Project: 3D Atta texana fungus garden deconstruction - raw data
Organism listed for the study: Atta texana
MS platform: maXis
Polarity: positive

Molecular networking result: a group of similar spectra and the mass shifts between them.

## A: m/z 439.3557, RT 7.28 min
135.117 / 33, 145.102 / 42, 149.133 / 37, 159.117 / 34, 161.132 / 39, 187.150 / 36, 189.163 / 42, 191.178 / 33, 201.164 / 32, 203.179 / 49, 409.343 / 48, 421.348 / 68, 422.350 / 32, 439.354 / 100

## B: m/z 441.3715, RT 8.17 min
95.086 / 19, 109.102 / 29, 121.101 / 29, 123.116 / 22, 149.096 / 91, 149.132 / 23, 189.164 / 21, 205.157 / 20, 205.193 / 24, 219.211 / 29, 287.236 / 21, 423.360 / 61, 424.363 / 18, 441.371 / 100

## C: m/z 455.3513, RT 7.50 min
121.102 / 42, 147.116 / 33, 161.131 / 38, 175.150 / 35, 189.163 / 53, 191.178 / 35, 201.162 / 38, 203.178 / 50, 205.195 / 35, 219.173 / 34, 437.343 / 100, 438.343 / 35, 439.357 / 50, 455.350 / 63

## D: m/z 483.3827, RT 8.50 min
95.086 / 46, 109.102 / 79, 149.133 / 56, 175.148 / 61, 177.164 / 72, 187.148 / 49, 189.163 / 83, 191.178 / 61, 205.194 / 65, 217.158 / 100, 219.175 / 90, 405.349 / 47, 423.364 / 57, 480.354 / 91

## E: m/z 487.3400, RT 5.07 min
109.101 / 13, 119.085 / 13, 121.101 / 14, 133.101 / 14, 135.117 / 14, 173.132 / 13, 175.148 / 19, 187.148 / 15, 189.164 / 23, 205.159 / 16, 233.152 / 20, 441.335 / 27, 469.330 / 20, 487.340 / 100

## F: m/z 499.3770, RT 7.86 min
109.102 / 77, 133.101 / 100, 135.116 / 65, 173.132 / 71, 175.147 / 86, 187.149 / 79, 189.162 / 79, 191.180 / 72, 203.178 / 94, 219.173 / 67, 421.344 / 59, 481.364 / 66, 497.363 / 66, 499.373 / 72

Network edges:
F = C +C2H4O (44.026)
F = A +C2H4O2 (60.021)
F = D +O (15.994)
C = B +O -H2 (13.980)
E = C +O2 (31.989)

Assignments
F: Tentative: 2a-Acetoxy-3,22-stictandione (C32H50O4, [M+H]+), C12CCC3C4(C)CC(OC(C)=O)C(=O)C(C)(C)C4CCC3(C)C1(C)CCC1C(=O)C(C)(C)CCC12C, or a close isomer.
C: C30H47O3+; most likely C30H46O3 as [M+H]+. No structure assigned.
A: Composition C30H47O2+; not identified further. Estimated probability 1.00.
D: C32H51O3+; most likely C32H50O3 as [M+H]+. No structure assigned.
B: C30H49O2+; most likely C30H48O2 as [M+H]+. No structure assigned.
E: C30H47O5+; most likely C30H46O5 as [M+H]+. No structure assigned.
